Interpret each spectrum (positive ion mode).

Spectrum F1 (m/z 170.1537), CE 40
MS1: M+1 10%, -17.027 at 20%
55.018: 35
55.055: 152 C4H7+
57.034: 52 C3H5O+
57.070: 190 C4H9+
67.054: 61 C5H7+
69.070: 1000 C5H9+
70.073: 46
71.049: 39
71.086: 88 C5H11+ loss of C5H9NO
72.045: 59 C3H6NO+ loss of C7H14
72.081: 51 C4H10N+ loss of C6H10O
79.054: 56 C6H7+ loss of C4H13NO
81.071: 152 C6H9+ loss of C4H11NO
83.049: 51 C5H7O+ loss of C5H13N
83.086: 168 C6H11+ loss of C4H9NO
86.060: 121 C4H8NO+ loss of C6H12
86.993: 35
87.066: 47
93.070: 139 C7H9+ loss of C3H11NO
95.086: 166 C7H11+ loss of C3H9NO
97.065: 220 C6H9O+ loss of C4H11N
100.076: 214 C5H10NO+ loss of C5H10
105.003: 36
107.086: 178 C8H11+ loss of C2H9NO
109.101: 94 C8H13+ loss of C2H7NO
111.081: 108 C7H11O+ loss of C3H9N
111.117: 200 C8H15+ loss of C2H5NO
114.091: 187 C6H12NO+ loss of C4H8
125.112: 124
128.107: 36
128.143: 85 C8H18N+ loss of C2H2O
135.117: 480 C10H15+ loss of H2O + NH3
136.120: 45
153.127: 500 C10H17O+ loss of NH3
154.129: 64
170.154: 810 C10H20NO+ (precursor)
-> Composition C10H20NO+; not identified further. Retention time: 6.5 min.

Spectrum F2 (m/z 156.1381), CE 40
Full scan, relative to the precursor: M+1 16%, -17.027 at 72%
55.018: 29 C3H3O+
55.055: 427 C4H7+
57.034: 20 C3H5O+ loss of C6H13N
57.070: 195 C4H9+ loss of C5H9NO
58.066: 52 C3H8N+ loss of C6H10O
67.055: 104 C5H7+ loss of C4H11NO
69.034: 36 C4H5O+ loss of C5H13N
69.070: 679 C5H9+ loss of C4H9NO
70.073: 33
71.086: 73 C5H11+ loss of C4H7NO
72.045: 34
72.081: 32 C4H10N+ loss of C5H8O
79.055: 81 C6H7+ loss of C3H11NO
81.070: 281 C6H9+ loss of C3H9NO
83.050: 131 C5H7O+ loss of C4H11N
83.085: 21 C6H11+ loss of C3H7NO
84.081: 23 C5H10N+ loss of C4H8O
86.060: 201 C4H8NO+ loss of C5H10
91.054: 35
93.070: 204 C7H9+ loss of C2H9NO
95.086: 183 C7H11+ loss of C2H7NO
97.065: 236 C6H9O+ loss of C3H9N
97.101: 631 C7H13+ loss of C2H5NO
98.104: 48
100.076: 249 C5H10NO+ loss of C4H8
111.117: 189 C8H15+ loss of CH3NO
114.091: 64 C6H12NO+ loss of C3H6
114.128: 140 C7H16N+ loss of C2H2O
118.065: 95
119.073: 116
121.101: 358 C9H13+ loss of H2O + NH3
122.105: 24
138.128: 34 C9H16N+ loss of H2O
139.111: 688 C9H15O+ loss of NH3
140.115: 63
156.138: 1000 C9H18NO+ (precursor)
-> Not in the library, but it fragments like Allyl hexanoate (C=CCOC(=O)CCCCC) offset by -0.9840 = +HN -O. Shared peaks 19, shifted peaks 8. Formula C9H17NO, [M+H]+. Probably O replaced by NH (such as acid to amide); the site is not known. The link is tentative. Retention time: 6.5 min.

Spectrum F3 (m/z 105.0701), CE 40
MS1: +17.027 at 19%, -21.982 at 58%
51.024: 9
53.039: 41 C4H5+ loss of C4H4
65.039: 77 C5H5+ loss of C3H4
70.066: 15
77.039: 67 C6H5+ loss of C2H4
79.055: 311 C6H7+ loss of C2H2
80.058: 12
88.076: 17
95.049: 96
103.054: 190
105.070: 1000 C8H9+ (precursor)
-> Composition C8H9+; not identified further. Retention time: 6.5 min.

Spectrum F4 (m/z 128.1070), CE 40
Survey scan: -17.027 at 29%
55.018: 82 C3H3O+ loss of C4H11N
55.055: 389 C4H7+ loss of C3H7NO
57.070: 53 C4H9+ loss of C3H5NO
58.065: 76 C3H8N+ loss of C4H6O
60.045: 75 C2H6NO+ loss of C5H8
67.054: 36
68.997: 29
69.070: 1000 C5H9+ loss of C2H5NO
70.065: 43 C4H8N+ loss of C3H6O
70.074: 57
83.086: 609 C6H11+ loss of CH3NO
84.089: 39
85.101: 77 C6H13+ loss of HNCO
86.060: 31
86.097: 285 C5H12N+ loss of C2H2O
110.096: 37
111.080: 224 C7H11O+ loss of NH3
112.083: 25
112.099: 133
128.108: 779 C7H14NO+ (precursor)
-> Composition C7H14NO+; not identified further. Retention time: 6.5 min.

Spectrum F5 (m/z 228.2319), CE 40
55.055: 18 C4H7+
57.070: 85 C4H9+
60.045: 8 C2H6NO+
67.055: 11 C5H7+
69.070: 16 C5H9+
71.049: 11 C4H7O+
71.086: 24 C5H11+
74.060: 28 C3H8NO+
79.055: 5 C6H7+
81.070: 7 C6H9+
83.086: 15 C6H11+
85.101: 9 C6H13+
88.076: 121 C4H10NO+
93.070: 6 C7H9+
95.086: 15 C7H11+
97.101: 10 C7H13+
102.092: 56 C5H12NO+
103.132: 5
109.101: 9 C8H13+
116.107: 18 C6H14NO+
130.122: 9
175.149: 6
228.231: 1000 C14H30NO+ (precursor)
-> [M+H]+ of C14H29NO: Tetradecanamide, CCCCCCCCCCCCCC(N)=O, or an isomer much like it. Retention time: 6.5 min.
Candidates for C14H29NO [M+H]+, with the chance of each: Tetradecanamide, CCCCCCCCCCCCCC(N)=O: 92%; none of these: 8%

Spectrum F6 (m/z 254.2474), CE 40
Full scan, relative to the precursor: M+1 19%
55.055: 210 C4H7+
57.070: 204 C4H9+
67.055: 63 C5H7+
69.070: 325 C5H9+
71.086: 109 C5H11+
72.081: 28 C4H10N+
79.054: 40 C6H7+
81.070: 128 C6H9+
83.086: 303 C6H11+
85.102: 33 C6H13+
86.060: 55 C4H8NO+
93.070: 64 C7H9+
95.086: 108 C7H11+
97.065: 63 C6H9O+
97.101: 182 C7H13+
100.076: 82 C5H10NO+
107.086: 72 C8H11+
109.101: 59 C8H13+
111.081: 56 C7H11O+
111.117: 52 C8H15+
114.091: 72 C6H12NO+
121.101: 78 C9H13+
123.117: 44 C9H15+
125.096: 41 C8H13O+
128.107: 42 C7H14NO+
135.117: 99 C10H15+
137.132: 31 C10H17+
139.111: 30 C9H15O+
142.123: 30 C8H16NO+
149.132: 82
163.148: 49
219.210: 229 C16H27+ loss of H2O + NH3
220.212: 32
237.221: 202 C16H29O+ loss of NH3
238.226: 26
254.247: 1000 C16H32NO+ (precursor)
-> Composition C16H32NO+; not identified further. Likely class: Fatty Acyls. Retention time: 6.5 min.

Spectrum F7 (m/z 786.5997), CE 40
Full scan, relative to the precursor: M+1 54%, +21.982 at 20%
60.081: 46 C3H10N+
71.073: 27
86.097: 227 C5H12N+
98.984: 27
104.107: 17
125.000: 174 C2H6O4P+
184.073: 1000 C5H15NO4P+
184.103: 20
185.076: 35
-> [M+H]+ of PC 36:2, C44H84NO8P (rule-based lipid annotation). Retention time: 6.5 min.

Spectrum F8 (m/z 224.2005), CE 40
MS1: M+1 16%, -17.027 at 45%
55.055: 323 C4H7+
57.070: 56 C4H9+
67.055: 268 C5H7+
69.070: 271 C5H9+
79.054: 81 C6H7+
81.070: 308 C6H9+
83.086: 283 C6H11+
88.112: 72 C5H14N+
91.054: 77 C7H7+
93.070: 139 C7H9+
95.086: 405 C7H11+
97.065: 50 C6H9O+
97.102: 134 C7H13+
100.076: 70 C5H10NO+
100.112: 106 C6H14N+
102.128: 426 C6H16N+
107.086: 102 C8H11+
109.101: 395 C8H13+
111.080: 73 C7H11O+
114.091: 90 C6H12NO+
119.085: 94 C9H11+
121.101: 85 C9H13+
123.117: 152 C9H15+
125.096: 53 C8H13O+ loss of C6H13N
128.107: 83 C7H14NO+ loss of C7H12
133.102: 145
142.122: 54 C8H16NO+ loss of C6H10
147.116: 84 C11H15+ loss of C3H11NO
149.131: 56
165.088: 109
165.163: 74 C12H21+ loss of C2H5NO
189.164: 619 C14H21+ loss of H2O + NH3
190.167: 57
207.174: 426 C14H23O+ loss of NH3
208.177: 59
224.200: 1000 C14H26NO+ (precursor)
-> Composition C14H26NO+; not identified further. Retention time: 6.5 min.

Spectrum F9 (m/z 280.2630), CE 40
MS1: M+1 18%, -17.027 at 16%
55.055: 344 C4H7+
57.070: 136 C4H9+
67.055: 294 C5H7+
69.070: 467 C5H9+
79.055: 80 C6H7+
81.070: 470 C6H9+
83.086: 318 C6H11+
91.055: 67 C7H7+
93.070: 126 C7H9+
95.086: 471 C7H11+
97.065: 65 C6H9O+
97.101: 198 C7H13+
100.076: 76 C5H10NO+
105.070: 69 C8H9+
107.086: 111 C8H11+
109.101: 282 C8H13+
114.091: 86 C6H12NO+
119.086: 82 C9H11+
121.101: 115 C9H13+
123.117: 133 C9H15+
128.107: 61 C7H14NO+
133.101: 110 C10H13+
135.117: 91 C10H15+
137.132: 70 C10H17+
147.117: 88 C11H15+
149.132: 89 C11H17+
151.148: 60 C11H19+
161.132: 81
163.148: 72 C12H19+
165.163: 74 C12H21+
175.148: 70
179.179: 60 C13H23+
245.226: 382 C18H29+ loss of H2O + NH3
263.236: 621 C18H31O+ loss of NH3
264.239: 96
280.263: 1000 C18H34NO+ (precursor)
-> Composition C18H34NO+; not identified further. Retention time: 6.5 min.

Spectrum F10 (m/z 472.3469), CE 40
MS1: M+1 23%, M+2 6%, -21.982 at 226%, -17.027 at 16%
57.034: 36
59.050: 362 C3H7O+
73.028: 18
81.070: 19
85.065: 25
87.044: 94 C4H7O2+
89.060: 1000 C4H9O2+
90.063: 37
101.060: 13
103.075: 36
117.092: 36
129.091: 23
131.106: 15
147.074: 23
147.101: 517 C7H15O3+
148.106: 34
153.055: 41 C8H9O3+
175.135: 12
205.143: 289 C10H21O4+
205.187: 19
206.146: 20
213.076: 19
240.895: 12
255.833: 15
263.184: 84
455.324: 73
-> Likely formula C22H46O9 ([M+NH4]+, ion C22H50NO9+). Retention time: 6.5 min.

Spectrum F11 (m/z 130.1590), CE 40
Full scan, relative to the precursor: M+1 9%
74.097: 10
84.045: 38
84.081: 26
85.052: 12
86.096: 26
88.112: 881 C5H14N+ loss of C3H6
89.116: 60
91.054: 65
116.062: 15
130.159: 1000 C8H20N+ (precursor)
-> Composition C8H20N+; not identified further. Retention time: 6.5 min.

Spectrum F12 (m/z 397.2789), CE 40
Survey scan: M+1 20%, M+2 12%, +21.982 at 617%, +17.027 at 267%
55.055: 29
57.034: 42 C3H5O+
57.071: 13
59.050: 296 C3H7O+
60.081: 33
63.040: 13
67.054: 21
69.070: 20
71.086: 18
81.070: 29
83.086: 15
85.029: 259 C4H5O2+
87.044: 53 C4H7O2+
89.060: 1000 C4H9O2+
90.064: 28
93.071: 20
103.075: 35
107.087: 15
117.090: 21
119.086: 94 C9H11+
129.091: 28
147.101: 381 C7H15O3+
147.121: 13
205.143: 143 C10H21O4+
263.186: 16
379.299: 20
-> Likely formula C19H40O8 ([M+H]+, ion C19H41O8+). Likely class: Organooxygen compounds. Retention time: 6.5 min.
Candidates for C19H40O8 [M+H]+, with the chance of each: CC(CO)OCC(C)OCC(C)OCC(C)OCC(C)OCCOCCO (in silico): 7%; COCC(O)COC(C)COC(C)COC(C)COC(C)COC(C)CO: 6%; none of these: 87%

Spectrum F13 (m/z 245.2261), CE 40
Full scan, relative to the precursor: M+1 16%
55.055: 52 C4H7+
57.070: 36 C4H9+
67.055: 129 C5H7+
69.070: 78 C5H9+
71.086: 12 C5H11+
79.055: 107 C6H7+
81.070: 153 C6H9+
83.086: 24 C6H11+
91.055: 150 C7H7+
93.070: 157 C7H9+
95.086: 160 C7H11+
105.070: 129 C8H9+
107.086: 95 C8H11+
109.101: 65 C8H13+
119.086: 144 C9H11+
121.101: 127 C9H13+
123.117: 31 C9H15+
133.101: 192 C10H13+
134.106: 18
135.117: 76 C10H15+
137.132: 18 C10H17+
139.112: 13
147.117: 150 C11H15+ loss of C7H14
148.119: 14
149.132: 72 C11H17+ loss of C7H12
161.132: 148 C12H17+ loss of C6H12
162.135: 15
163.148: 89 C12H19+ loss of C6H10
175.148: 113 C13H19+ loss of C5H10
177.164: 22 C13H21+ loss of C5H8
185.117: 12
189.163: 62 C14H21+ loss of C4H8
203.128: 40
203.179: 25 C15H23+ loss of C3H6
217.194: 13 C16H25+ loss of C2H4
245.225: 1000 C18H29+ (precursor)
-> Composition C18H29+; not identified further. Possibly formed in the source. Retention time: 6.5 min.

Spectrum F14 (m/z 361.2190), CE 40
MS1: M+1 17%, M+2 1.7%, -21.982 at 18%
129.019: 8 C5H5O4+
343.250: 7
361.218: 1000 C16H34NaO7+ (precursor)
-> Likely formula C16H34O7 ([M+Na]+, ion C16H34NaO7+). This ion alone may not settle the call. Retention time: 6.5 min.

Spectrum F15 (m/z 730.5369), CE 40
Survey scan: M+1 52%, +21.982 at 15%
60.081: 49 C3H10N+
71.073: 27
86.097: 234 C5H12N+
98.984: 28
104.107: 14
125.000: 178 C2H6O4P+
184.073: 1000 C5H15NO4P+
184.133: 13
185.076: 36
-> [M+H]+ of PC 32:2, C40H76NO8P (rule-based lipid annotation). Retention time: 6.5 min.

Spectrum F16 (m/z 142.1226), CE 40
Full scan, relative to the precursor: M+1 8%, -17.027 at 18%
55.019: 41 C3H3O+ loss of C5H13N
55.055: 389 C4H7+ loss of C4H9NO
57.070: 78 C4H9+ loss of C4H7NO
58.066: 962 C3H8N+ loss of C5H8O
59.069: 30
60.045: 251 C2H6NO+ loss of C6H10
69.034: 39 C4H5O+ loss of C4H11N
69.070: 37
83.086: 550 C6H11+ loss of C2H5NO
84.089: 49
86.060: 66 C4H8NO+ loss of C4H8
97.101: 213 C7H13+ loss of CH3NO
100.076: 418 C5H10NO+ loss of C3H6
100.112: 175 C6H14N+ loss of C2H2O
101.079: 29
107.086: 36
113.963: 24
118.967: 25
125.096: 148 C8H13O+ loss of NH3
142.122: 1000 C8H16NO+ (precursor)
-> Composition C8H16NO+; not identified further. Retention time: 6.5 min.

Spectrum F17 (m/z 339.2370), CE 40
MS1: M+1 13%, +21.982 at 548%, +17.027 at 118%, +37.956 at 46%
55.055: 238 C4H7+
57.034: 139 C3H5O+
57.070: 135 C4H9+
59.050: 291 C3H7O+
67.055: 140 C5H7+
69.070: 344 C5H9+
71.086: 69 C5H11+
79.054: 78 C6H7+
81.070: 156 C6H9+
83.086: 184 C6H11+
85.102: 30
87.044: 85 C4H7O2+
89.060: 1000 C4H9O2+
91.053: 33
93.070: 95 C7H9+
95.086: 154 C7H11+
96.081: 95
97.064: 44 C6H9O+
97.101: 105 C7H13+
103.075: 34
107.085: 50 C8H11+
109.101: 71 C8H13+
113.107: 46
114.092: 117
121.100: 59 C9H13+
129.090: 47 C7H13O2+
135.117: 65 C10H15+
147.101: 327 C7H15O3+
149.132: 32
177.088: 174
205.143: 77
209.163: 127
227.172: 40
303.084: 90
321.313: 27
322.247: 187
-> Likely formula C16H34O7 ([M+H]+, ion C16H35O7+). Retention time: 6.5 min.
Candidates for C16H34O7 [M+H]+, with the chance of each: CC(O)COC(C)COC(C)COC(C)COCCOCCO: 9%; CC(CO)OCC(C)OCC(C)OCC(C)OCCOCCO (in silico): 3%; none of these: 88%

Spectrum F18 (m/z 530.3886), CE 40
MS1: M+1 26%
57.034: 59 C3H5O+
59.050: 392 C3H7O+
87.045: 88 C4H7O2+
89.060: 1000 C4H9O2+
90.063: 43
99.081: 24
101.097: 21
102.128: 34
103.076: 32
115.076: 23
117.092: 39
119.085: 112 C9H11+
129.091: 35
147.101: 470 C7H15O3+
147.126: 34
148.105: 20
161.117: 20
205.143: 307 C10H21O4+
263.186: 92 C13H27O5+
303.051: 41
388.339: 19
-> Likely formula C25H52O10 ([M+NH4]+, ion C25H56NO10+). Retention time: 6.5 min.
Candidates for C25H52O10 [M+NH4]+, with the chance of each: CC(CO)OCC(C)OCC(C)OCC(C)OCC(C)OCC(C)OCC(C)OCCOCCO (in silico): 8%; COCC(O)COC(C)COC(C)COC(C)COC(C)COC(C)COC(C)COC(C)CO: 3%; none of these: 89%

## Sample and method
Sample origin: Homo sapiens
Mass spectrometer: Thermo Orbitrap Exploris 120
Method: positive ion mode, C18
Material: whole blood
Sample: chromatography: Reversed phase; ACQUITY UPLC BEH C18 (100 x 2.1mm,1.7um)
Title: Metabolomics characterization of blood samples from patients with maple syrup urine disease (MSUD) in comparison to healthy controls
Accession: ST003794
